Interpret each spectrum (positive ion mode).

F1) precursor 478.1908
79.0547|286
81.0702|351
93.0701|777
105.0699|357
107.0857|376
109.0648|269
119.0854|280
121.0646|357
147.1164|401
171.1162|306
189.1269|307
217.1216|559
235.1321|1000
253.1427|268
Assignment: Tentative composition C20H32NO12+. Estimated probability 0.73. Collision energy 27.5.
Peak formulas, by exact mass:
- m/z 79.0547 C6H7+
- m/z 81.0702 C6H9+
- m/z 93.0701 C7H9+
- m/z 105.0699 C8H9+
- m/z 107.0857 C8H11+
- m/z 109.0648 C7H9O+
- m/z 119.0854 C9H11+
- m/z 121.0646 C8H9O+
- m/z 147.1164 C11H15+
- m/z 171.1162 C13H15+
- m/z 189.1269 C13H17O+
- m/z 217.1216 C14H17O2+
- m/z 235.1321 C14H19O3+
- m/z 253.1427 C14H21O4+

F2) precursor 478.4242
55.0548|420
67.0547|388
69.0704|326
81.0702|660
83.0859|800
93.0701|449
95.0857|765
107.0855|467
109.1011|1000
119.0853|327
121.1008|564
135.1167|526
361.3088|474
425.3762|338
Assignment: Likely formula C30H52O3 ([M+NH4]+, ion C30H56NO3+). Estimated probability 0.92. Collision energy 27.5.
Peak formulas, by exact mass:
- m/z 55.0548 C4H7+
- m/z 67.0547 C5H7+
- m/z 69.0704 C5H9+
- m/z 81.0702 C6H9+
- m/z 83.0859 C6H11+
- m/z 93.0701 C7H9+
- m/z 95.0857 C7H11+
- m/z 107.0855 C8H11+
- m/z 109.1011 C8H13+
- m/z 119.0853 C9H11+
- m/z 121.1008 C9H13+
- m/z 135.1167 C10H15+
- m/z 361.3088 C24H41O2+
- m/z 425.3762 C30H49O+ loss of 2 H2O + NH3
Possible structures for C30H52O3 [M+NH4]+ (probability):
- Protopanaxadiol, CC(C)=CCCC(C)(O)C1CCC2(C)C1C(O)CC1C3(C)CCC(O)C(C)(C)C3CCC12C: 0.16
- Cycloartane-3,24,25-triol, CC(CCC(O)C(C)(C)O)C1CCC2(C)C3CCC4C(C)(C)C(O)CCC45CC35CCC12C: 0.06
- CC(=CCCC=C(C)CCC1C2(C)CCC(O2)C1(C)C)CCC=C(C)CCC(O)C(C)(C)O: 0.04
- Panaxadiol, CC1(C)CCCC(C)(C2CCC3(C)C2C(O)CC2C4(C)CCC(O)C(C)(C)C4CCC23C)O1: 0.04
- other: 0.70

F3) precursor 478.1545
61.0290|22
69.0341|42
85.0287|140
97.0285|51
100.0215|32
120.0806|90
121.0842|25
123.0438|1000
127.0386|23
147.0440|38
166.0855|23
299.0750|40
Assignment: Tentative composition C19H28NO13+. Estimated probability 0.87. Collision energy 27.5.
Peak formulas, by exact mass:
- m/z 69.0341 C4H5O+
- m/z 85.0287 C4H5O2+
- m/z 97.0285 C5H5O2+
- m/z 123.0438 C7H7O2+
- m/z 299.0750 C13H15O8+

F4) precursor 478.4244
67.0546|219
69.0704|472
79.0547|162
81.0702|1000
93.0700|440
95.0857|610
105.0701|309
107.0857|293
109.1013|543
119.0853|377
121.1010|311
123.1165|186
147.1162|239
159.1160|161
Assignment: Likely formula C30H52O3 ([M+NH4]+, ion C30H56NO3+). Estimated probability 0.95. Collision energy 27.5.
Peak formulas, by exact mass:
- m/z 67.0546 C5H7+
- m/z 69.0704 C5H9+
- m/z 79.0547 C6H7+
- m/z 81.0702 C6H9+
- m/z 93.0700 C7H9+
- m/z 95.0857 C7H11+
- m/z 105.0701 C8H9+
- m/z 107.0857 C8H11+
- m/z 109.1013 C8H13+
- m/z 119.0853 C9H11+
- m/z 121.1010 C9H13+
- m/z 123.1165 C9H15+
- m/z 147.1162 C11H15+
- m/z 159.1160 C12H15+
Possible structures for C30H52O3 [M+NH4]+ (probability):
- Protopanaxadiol, CC(C)=CCCC(C)(O)C1CCC2(C)C1C(O)CC1C3(C)CCC(O)C(C)(C)C3CCC12C: 0.16
- Cycloartane-3,24,25-triol, CC(CCC(O)C(C)(C)O)C1CCC2(C)C3CCC4C(C)(C)C(O)CCC45CC35CCC12C: 0.06
- CC(=CCCC=C(C)CCC1C2(C)CCC(O2)C1(C)C)CCC=C(C)CCC(O)C(C)(C)O: 0.04
- Panaxadiol, CC1(C)CCCC(C)(C2CCC3(C)C2C(O)CC2C4(C)CCC(O)C(C)(C)C4CCC23C)O1: 0.04
- other: 0.70

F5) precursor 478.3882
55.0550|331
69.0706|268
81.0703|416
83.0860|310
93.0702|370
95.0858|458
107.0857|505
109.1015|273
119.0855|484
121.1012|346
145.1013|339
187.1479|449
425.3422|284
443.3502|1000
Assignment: Likely formula C29H48O4 ([M+NH4]+, ion C29H52NO4+). Estimated probability 0.93. Collision energy 27.5.
Peak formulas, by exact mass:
- m/z 55.0550 C4H7+
- m/z 69.0706 C5H9+
- m/z 81.0703 C6H9+
- m/z 83.0860 C6H11+
- m/z 93.0702 C7H9+
- m/z 95.0858 C7H11+
- m/z 107.0857 C8H11+
- m/z 109.1015 C8H13+
- m/z 119.0855 C9H11+
- m/z 121.1012 C9H13+
- m/z 145.1013 C11H13+
- m/z 187.1479 C14H19+
- m/z 425.3422 C29H45O2+ loss of 2 H2O + NH3
- m/z 443.3502 C29H47O3+ loss of H2O + NH3

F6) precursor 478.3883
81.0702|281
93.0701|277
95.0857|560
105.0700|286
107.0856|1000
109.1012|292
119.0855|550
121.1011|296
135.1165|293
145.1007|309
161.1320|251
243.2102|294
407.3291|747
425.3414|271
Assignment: Ion formula C29H52NO4+; adduct and structure open. Estimated probability 0.99. Collision energy 27.5.
Peak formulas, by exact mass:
- m/z 81.0702 C6H9+
- m/z 93.0701 C7H9+
- m/z 95.0857 C7H11+
- m/z 105.0700 C8H9+
- m/z 107.0856 C8H11+
- m/z 109.1012 C8H13+
- m/z 119.0855 C9H11+
- m/z 121.1011 C9H13+
- m/z 135.1165 C10H15+
- m/z 145.1007 C11H13+
- m/z 161.1320 C12H17+
- m/z 243.2102 C18H27+
- m/z 407.3291 C29H43O+ loss of H9NO3
- m/z 425.3414 C29H45O2+ loss of 2 H2O + NH3

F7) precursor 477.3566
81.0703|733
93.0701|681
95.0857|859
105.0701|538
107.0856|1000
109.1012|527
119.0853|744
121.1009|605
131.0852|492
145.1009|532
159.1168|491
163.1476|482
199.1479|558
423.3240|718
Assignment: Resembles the [M+H-H2O]+ spectrum of 2alpha,3beta,12alpha,21,24(R),25-Hexahydroxylanost-8-ene (CC(C)(O)C(O)CCC(CO)C1CCC2(C)C3=C(CC(O)C12C)C1(C)CC(O)C(O)C(C)(C)C1CC3, m/z 491.3731); the precursor differs by -CH2. That gives C29H49O5+. The scaffold is a hypothesis. Collision energy 27.5.
Peak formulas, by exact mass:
- m/z 81.0703 C6H9+
- m/z 93.0701 C7H9+
- m/z 95.0857 C7H11+
- m/z 105.0701 C8H9+
- m/z 107.0856 C8H11+
- m/z 109.1012 C8H13+
- m/z 119.0853 C9H11+
- m/z 121.1009 C9H13+
- m/z 131.0852 C10H11+
- m/z 145.1009 C11H13+
- m/z 159.1168 C12H15+
- m/z 199.1479 C15H19+

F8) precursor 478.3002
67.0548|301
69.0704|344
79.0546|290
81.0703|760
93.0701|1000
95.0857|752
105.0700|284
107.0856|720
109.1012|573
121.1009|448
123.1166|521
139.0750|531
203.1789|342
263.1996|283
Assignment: C23H44NO9+ fits the precursor and fragments; [M+NH4]+ of C23H40O9. Structure not assigned. Collision energy 27.5.
Peak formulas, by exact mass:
- m/z 67.0548 C5H7+
- m/z 69.0704 C5H9+
- m/z 79.0546 C6H7+
- m/z 81.0703 C6H9+
- m/z 93.0701 C7H9+
- m/z 95.0857 C7H11+
- m/z 105.0700 C8H9+
- m/z 107.0856 C8H11+
- m/z 109.1012 C8H13+
- m/z 121.1009 C9H13+
- m/z 123.1166 C9H15+
- m/z 139.0750 C8H11O2+
- m/z 203.1789 C15H23+

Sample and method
Species named by the depositors: Nerium oleander
MS platform: Q Exactive
Study: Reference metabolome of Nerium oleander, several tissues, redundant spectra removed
